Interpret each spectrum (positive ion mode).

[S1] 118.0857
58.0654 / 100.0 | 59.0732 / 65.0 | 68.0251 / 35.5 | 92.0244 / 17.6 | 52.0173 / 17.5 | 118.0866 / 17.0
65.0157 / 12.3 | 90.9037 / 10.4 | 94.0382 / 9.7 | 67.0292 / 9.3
Fragment formulas: 58.0654 C3H8N+, 52.0173 C3H2N+. Composition C5H12NO2+; not identified further. (p = 0.93). Retention 0.5 min.

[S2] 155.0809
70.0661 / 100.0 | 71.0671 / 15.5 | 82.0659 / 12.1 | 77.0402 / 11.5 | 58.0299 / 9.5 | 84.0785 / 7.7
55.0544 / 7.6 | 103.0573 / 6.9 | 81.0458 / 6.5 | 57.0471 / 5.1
Likely formula C7H10N2O2 ([M+H]+, ion C7H11N2O2+). Likely class: Carboxylic acids and derivatives. (p = 0.95). Retention 0.5 min.
Possible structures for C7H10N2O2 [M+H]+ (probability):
  0.46 Cyclo-prolylglycine, O=C1NCC(=O)N2CCCC12
  0.54 not listed

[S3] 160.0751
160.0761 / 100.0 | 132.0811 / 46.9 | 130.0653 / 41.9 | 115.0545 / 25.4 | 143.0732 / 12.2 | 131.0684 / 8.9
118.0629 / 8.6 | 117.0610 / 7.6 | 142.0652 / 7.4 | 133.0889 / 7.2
Fragment formulas: 142.0652 C10H8N+, 132.0811 C9H10N+, 130.0653 C9H8N+, 115.0545 C9H7+. Composition C10H10NO+; not identified further. Likely class: Quinolines and derivatives. (p = 1.00). Retention 0.5 min.

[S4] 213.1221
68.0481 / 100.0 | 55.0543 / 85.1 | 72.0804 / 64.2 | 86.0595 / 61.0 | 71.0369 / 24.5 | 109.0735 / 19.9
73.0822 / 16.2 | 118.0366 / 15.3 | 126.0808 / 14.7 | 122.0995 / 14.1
Likely formula C10H16N2O3 ([M+H]+, ion C10H17N2O3+). Likely class: Carboxylic acids and derivatives. (p = 0.92). Retention 0.6 min.
Possible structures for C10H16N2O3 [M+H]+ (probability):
  0.49 CC(C)C1NC(=O)C2CC(O)CN2C1=O
  0.10 CC(C)C1NC(=O)C2C(O)CCN2C1=O
  0.41 not listed

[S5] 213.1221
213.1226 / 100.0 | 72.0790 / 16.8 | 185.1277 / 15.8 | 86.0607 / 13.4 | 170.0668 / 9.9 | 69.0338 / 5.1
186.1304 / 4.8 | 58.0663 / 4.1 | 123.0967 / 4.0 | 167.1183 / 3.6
Peaks explained: 185.1277 C9H17N2O2+, 72.0790 C4H10N+. Ion formula probably C10H17N2O3+. (p = 0.74). Retention 0.7 min.
Possible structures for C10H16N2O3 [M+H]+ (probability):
  0.10 5-ethyl-1-methyl-5-propan-2-yl-1,3-diazinane-2,4,6-trione, CCC1(C(C)C)C(=O)NC(=O)N(C)C1=O
  0.06 staphyloamide B, CC(C)C1NC(=O)C2(O)CCCN2C1=O
  0.04 CC(C)C1NC(=O)C2CC(O)CN2C1=O
  0.80 not listed

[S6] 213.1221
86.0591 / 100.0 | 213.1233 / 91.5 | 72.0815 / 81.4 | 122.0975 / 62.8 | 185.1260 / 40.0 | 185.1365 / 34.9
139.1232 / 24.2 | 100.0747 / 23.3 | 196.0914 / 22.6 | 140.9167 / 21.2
Likely formula C10H16N2O3 ([M+H]+, ion C10H17N2O3+). (p = 0.94). Retention 0.7 min.
Possible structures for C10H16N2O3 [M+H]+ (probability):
  0.48 CC(C)C1NC(=O)C2CC(O)CN2C1=O
  0.06 CC(C)C1NC(=O)C2C(O)CCN2C1=O
  0.46 not listed

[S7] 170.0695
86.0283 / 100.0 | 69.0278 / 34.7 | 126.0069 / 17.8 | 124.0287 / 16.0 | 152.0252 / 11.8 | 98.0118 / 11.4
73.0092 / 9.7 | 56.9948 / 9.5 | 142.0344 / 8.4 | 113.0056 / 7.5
Unassigned. Retention 1.1 min.

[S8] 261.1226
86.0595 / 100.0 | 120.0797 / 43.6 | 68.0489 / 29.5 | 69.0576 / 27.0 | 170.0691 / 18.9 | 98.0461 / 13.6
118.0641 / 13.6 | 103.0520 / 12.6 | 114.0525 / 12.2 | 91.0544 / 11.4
Main product ions: 120.0797 C8H10N+, 86.0595 C4H8NO+. Likely formula C14H16N2O3 ([M+H]+, ion C14H17N2O3+). Likely class: Carboxylic acids and derivatives. (p = 0.93). Retention 1.1 min.
Possible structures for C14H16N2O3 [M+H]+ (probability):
  0.42 cyclo(Phe-4-Hyp), O=C1C(Cc2ccccc2)N=C(O)C2CC(O)CN12
  0.21 cyclo(-L-Phe-D-6-Hyp), O=C1C(Cc2ccccc2)N=C(O)C2(O)CCCN12
  0.07 O=C1NC(Cc2ccccc2)C(=O)N2CCC(O)C12
  0.06 3S-hydroxylcyclo(S-Pro-S-Phe), O=C1NC(Cc2ccccc2)C(=O)N2C(O)CCC12
  0.24 not listed

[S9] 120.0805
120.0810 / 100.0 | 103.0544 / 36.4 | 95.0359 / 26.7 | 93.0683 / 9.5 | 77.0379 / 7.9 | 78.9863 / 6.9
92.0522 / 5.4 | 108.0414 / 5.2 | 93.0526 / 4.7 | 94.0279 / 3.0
Composition C8H10N+; not identified further. (p = 0.98). Retention 1.1 min.

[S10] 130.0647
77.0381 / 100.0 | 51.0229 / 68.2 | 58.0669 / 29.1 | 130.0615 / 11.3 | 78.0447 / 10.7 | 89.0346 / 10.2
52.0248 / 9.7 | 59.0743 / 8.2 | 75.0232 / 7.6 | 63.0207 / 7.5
Fragments: 77.0381 C6H5+, 51.0229 C4H3+. Composition C9H8N+; not identified further. (p = 1.00). Retention 1.3 min.

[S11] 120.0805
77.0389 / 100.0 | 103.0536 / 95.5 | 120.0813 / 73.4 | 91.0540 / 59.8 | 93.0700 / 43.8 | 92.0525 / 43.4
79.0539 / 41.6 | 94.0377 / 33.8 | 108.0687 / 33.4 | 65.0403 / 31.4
Peaks explained: 103.0536 C8H7+, 93.0700 C7H9+, 91.0540 C7H7+, 77.0389 C6H5+. Composition C8H10N+; not identified further. (p = 1.00). Retention 1.4 min.

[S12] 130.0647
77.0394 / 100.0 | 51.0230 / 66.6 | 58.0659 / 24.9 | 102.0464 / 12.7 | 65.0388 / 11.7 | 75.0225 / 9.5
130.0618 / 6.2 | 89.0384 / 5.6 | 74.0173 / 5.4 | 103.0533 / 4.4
Fragment formulas: 103.0533 C8H7+, 89.0384 C7H5+, 77.0394 C6H5+, 65.0388 C5H5+, 51.0230 C4H3+. Composition C9H8N+; not identified further. (p = 1.00). Retention 1.4 min.

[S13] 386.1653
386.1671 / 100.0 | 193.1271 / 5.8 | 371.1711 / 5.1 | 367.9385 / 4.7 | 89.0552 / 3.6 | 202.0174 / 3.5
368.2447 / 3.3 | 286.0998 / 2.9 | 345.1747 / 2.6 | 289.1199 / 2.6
Not annotated. Retention 1.5 min.

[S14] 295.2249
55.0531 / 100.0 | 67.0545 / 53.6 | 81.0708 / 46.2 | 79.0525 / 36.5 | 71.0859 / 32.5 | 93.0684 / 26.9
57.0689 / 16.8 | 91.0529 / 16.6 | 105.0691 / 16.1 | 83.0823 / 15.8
Fragments: 93.0684 C7H9+, 81.0708 C6H9+, 79.0525 C6H7+, 71.0859 C5H11+, 67.0545 C5H7+, 55.0531 C4H7+. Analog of 14-(hydroxymethyl)-5,9-dimethyltetracyclo[11.2.1.0,.0,]hexadecan-5-ol (CC1(O)CCCC2(C)C1CCC13CC(CO)C(CCC12)C3); mass difference +1.9793, +O -CH2. 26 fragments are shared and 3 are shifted. Formula C18H30O3, [M+H]+. The link is tentative. Retention 1.8 min.

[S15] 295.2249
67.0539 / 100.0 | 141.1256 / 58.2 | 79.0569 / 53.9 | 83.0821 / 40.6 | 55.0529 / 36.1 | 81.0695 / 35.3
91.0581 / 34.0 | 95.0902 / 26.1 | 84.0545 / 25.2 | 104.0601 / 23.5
Composition C18H31O3+; not identified further. (p = 0.97). Retention 1.9 min.

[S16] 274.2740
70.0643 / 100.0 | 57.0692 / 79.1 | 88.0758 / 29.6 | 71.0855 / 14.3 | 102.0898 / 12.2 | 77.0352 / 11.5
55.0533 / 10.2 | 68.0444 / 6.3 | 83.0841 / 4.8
Fragment formulas: 70.0643 C4H8N+, 57.0692 C4H9+. Composition C16H36NO2+; not identified further. (p = 0.99). Retention 2.0 min.
Possible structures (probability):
  0.33 Lauryldiethanolamine, CCCCCCCCCCCCN(CCO)CCO as [M+H]+
  0.05 2-[2-ethyldecyl(2-hydroxyethyl)amino]ethanol, CCCCCCCCC(CC)CN(CCO)CCO as [M+H]+
  0.04 Palmitic acid, CCCCCCCCCCCCCCCC(=O)O as [M+NH4]+
  0.58 not listed

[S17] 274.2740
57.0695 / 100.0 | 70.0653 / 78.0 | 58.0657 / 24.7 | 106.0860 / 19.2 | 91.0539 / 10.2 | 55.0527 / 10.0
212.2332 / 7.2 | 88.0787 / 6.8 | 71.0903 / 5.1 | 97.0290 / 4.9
Main product ions: 106.0860 C4H12NO2+, 70.0653 C4H8N+, 58.0657 C3H8N+, 57.0695 C4H9+, 55.0527 C4H7+. Composition C16H36NO2+; not identified further. (p = 0.99). Retention 2.0 min.
Possible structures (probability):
  0.32 Lauryldiethanolamine, CCCCCCCCCCCCN(CCO)CCO as [M+H]+
  0.05 2-[2-ethyldecyl(2-hydroxyethyl)amino]ethanol, CCCCCCCCC(CC)CN(CCO)CCO as [M+H]+
  0.04 Palmitic acid, CCCCCCCCCCCCCCCC(=O)O as [M+NH4]+
  0.59 not listed

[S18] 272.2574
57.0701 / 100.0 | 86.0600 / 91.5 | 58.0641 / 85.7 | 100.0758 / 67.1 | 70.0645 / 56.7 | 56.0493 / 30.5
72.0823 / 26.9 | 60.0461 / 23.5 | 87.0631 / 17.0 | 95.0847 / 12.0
Level 3: related to the [M+H]+ ion of Lauryldiethanolamine, CCCCCCCCCCCCN(CCO)CCO, with -H2 (-2.0157 Da). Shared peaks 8, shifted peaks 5. Formula C16H33NO2, [M+H]+. The link is tentative. Retention 2.0 min.

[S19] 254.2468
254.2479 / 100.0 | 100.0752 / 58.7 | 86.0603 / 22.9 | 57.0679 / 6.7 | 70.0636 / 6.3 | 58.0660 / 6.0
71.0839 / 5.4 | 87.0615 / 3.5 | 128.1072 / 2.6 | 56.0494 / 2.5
Fragments: 100.0752 C5H10NO+, 86.0603 C4H8NO+, 70.0636 C4H8N+. Composition C16H32NO+; not identified further. (p = 0.99). Retention 2.0 min.

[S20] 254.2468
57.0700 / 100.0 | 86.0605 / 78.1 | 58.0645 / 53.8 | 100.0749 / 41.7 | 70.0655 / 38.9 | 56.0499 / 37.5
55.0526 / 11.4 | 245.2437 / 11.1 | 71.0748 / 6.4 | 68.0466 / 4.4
Main product ions: 86.0605 C4H8NO+, 58.0645 C3H8N+, 57.0700 C4H9+. Composition C16H32NO+; not identified further. (p = 0.99). Retention 2.0 min.

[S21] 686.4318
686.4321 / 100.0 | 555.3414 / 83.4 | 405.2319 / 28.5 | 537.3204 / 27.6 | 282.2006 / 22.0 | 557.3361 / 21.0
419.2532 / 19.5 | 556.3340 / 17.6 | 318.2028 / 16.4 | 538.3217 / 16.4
Unassigned. Retention 2.0 min.

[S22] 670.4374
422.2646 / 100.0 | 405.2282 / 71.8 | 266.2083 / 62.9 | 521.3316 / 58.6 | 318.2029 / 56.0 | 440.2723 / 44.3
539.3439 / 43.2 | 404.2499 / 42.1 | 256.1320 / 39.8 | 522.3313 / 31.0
Likely formula C33H59N5O9 ([M+H]+, ion C33H60N5O9+). Likely class: Peptidomimetics. (p = 0.95). Retention 2.2 min.
Possible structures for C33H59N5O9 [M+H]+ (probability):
  0.31 Stephensiolide I, CCCCCCCCCCCC(=O)NC1C(=O)NC(CO)C(=O)NC(CO)C(=O)NC(C(C)C)C(=O)NC(C(C)CC)C(=O)OC1C
  0.69 not listed

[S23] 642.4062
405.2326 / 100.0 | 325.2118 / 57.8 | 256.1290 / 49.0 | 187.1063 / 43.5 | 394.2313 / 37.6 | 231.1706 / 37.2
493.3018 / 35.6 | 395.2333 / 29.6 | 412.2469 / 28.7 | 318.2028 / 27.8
Main product ions: 405.2326 C17H33N4O7+, 256.1290 C11H18N3O4+, 231.1706 C11H23N2O3+, 187.1063 C8H15N2O3+. Likely formula C31H55N5O9 ([M+H]+, ion C31H56N5O9+). (p = 0.96). Retention 2.2 min.
Possible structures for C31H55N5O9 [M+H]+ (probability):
  0.15 Stephensiolide D, CCCCCCCCCC(=O)NC1C(=O)NC(CO)C(=O)NC(CO)C(=O)NC(C(C)C)C(=O)NC(C(C)CC)C(=O)OC1C
  0.85 not listed

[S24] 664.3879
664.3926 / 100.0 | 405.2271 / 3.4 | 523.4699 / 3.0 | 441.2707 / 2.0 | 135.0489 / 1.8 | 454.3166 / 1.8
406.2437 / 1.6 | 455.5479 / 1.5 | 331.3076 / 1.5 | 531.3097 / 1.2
Likely formula C31H55N5O9 ([M+Na]+, ion C31H55N5NaO9+). Another ion of the same compound would help confirm this. (p = 0.93). Retention 2.2 min.

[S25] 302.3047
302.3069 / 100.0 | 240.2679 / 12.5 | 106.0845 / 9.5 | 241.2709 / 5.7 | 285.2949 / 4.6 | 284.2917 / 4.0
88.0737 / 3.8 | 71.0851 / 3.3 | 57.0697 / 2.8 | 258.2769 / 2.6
Likely formula C18H39NO2 ([M+H]+, ion C18H40NO2+). (p = 0.97). Retention 2.2 min.
Possible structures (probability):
  0.21 2,2'-(Tetradecylimino)diethanol, CCCCCCCCCCCCCCN(CCO)CCO as [M+H]+
  0.21 stearic acid, CCCCCCCCCCCCCCCCCC(=O)O as [M+NH4]+
  0.58 not listed

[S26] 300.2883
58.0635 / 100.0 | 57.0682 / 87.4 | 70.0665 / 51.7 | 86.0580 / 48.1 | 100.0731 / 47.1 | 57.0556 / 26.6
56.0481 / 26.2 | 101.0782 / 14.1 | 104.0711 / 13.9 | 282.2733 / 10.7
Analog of 2,2'-(Tetradecylimino)diethanol (CCCCCCCCCCCCCCN(CCO)CCO); mass difference -2.0157, -H2. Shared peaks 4, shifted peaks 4. That gives C18H37NO2 ([M+H]+). The link is tentative. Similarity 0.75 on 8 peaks. Retention 2.3 min.

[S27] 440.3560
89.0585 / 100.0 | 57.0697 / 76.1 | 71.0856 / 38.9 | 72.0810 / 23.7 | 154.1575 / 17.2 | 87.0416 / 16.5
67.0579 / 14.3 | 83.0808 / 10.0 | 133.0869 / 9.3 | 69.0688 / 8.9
Composition C22H50NO7+; not identified further. Likely class: Organooxygen compounds. (p = 0.98). Retention 2.4 min.

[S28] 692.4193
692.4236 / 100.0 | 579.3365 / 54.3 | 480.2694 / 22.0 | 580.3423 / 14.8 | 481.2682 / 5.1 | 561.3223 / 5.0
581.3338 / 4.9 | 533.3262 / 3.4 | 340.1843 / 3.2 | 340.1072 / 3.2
Likely formula C33H59N5O9 ([M+Na]+, ion C33H59N5NaO9+). Likely class: Peptidomimetics. (p = 0.96). Retention 2.4 min.
Possible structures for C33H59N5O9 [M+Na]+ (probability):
  0.41 Stephensiolide I, CCCCCCCCCCCC(=O)NC1C(=O)NC(CO)C(=O)NC(CO)C(=O)NC(C(C)C)C(=O)NC(C(C)CC)C(=O)OC1C
  0.59 not listed

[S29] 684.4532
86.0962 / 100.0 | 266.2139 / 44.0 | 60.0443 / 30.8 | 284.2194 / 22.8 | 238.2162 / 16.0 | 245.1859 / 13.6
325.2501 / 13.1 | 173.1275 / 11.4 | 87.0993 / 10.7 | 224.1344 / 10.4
Likely formula C34H61N5O9 ([M+H]+, ion C34H62N5O9+). (p = 0.95). Retention 2.5 min.
Possible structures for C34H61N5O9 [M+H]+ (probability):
  0.32 Stephensiolide K, CCCCCCCCCCCC(=O)NC1C(=O)NC(CO)C(=O)NC(CO)C(=O)NC(C(C)CC)C(=O)NC(C(C)CC)C(=O)OC1C
  0.68 not listed

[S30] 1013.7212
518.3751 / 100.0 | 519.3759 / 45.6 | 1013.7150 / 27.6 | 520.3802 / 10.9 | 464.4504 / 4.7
Unassigned. Retention 2.5 min.

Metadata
Species: Antarctic bacteria
Acquired on: Agilent QTOF
Study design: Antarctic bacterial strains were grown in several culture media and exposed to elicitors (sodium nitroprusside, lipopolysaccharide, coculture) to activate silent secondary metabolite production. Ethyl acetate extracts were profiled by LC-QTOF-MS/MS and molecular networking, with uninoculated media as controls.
Sample: treatment: untreated control; medium: M1
Dataset: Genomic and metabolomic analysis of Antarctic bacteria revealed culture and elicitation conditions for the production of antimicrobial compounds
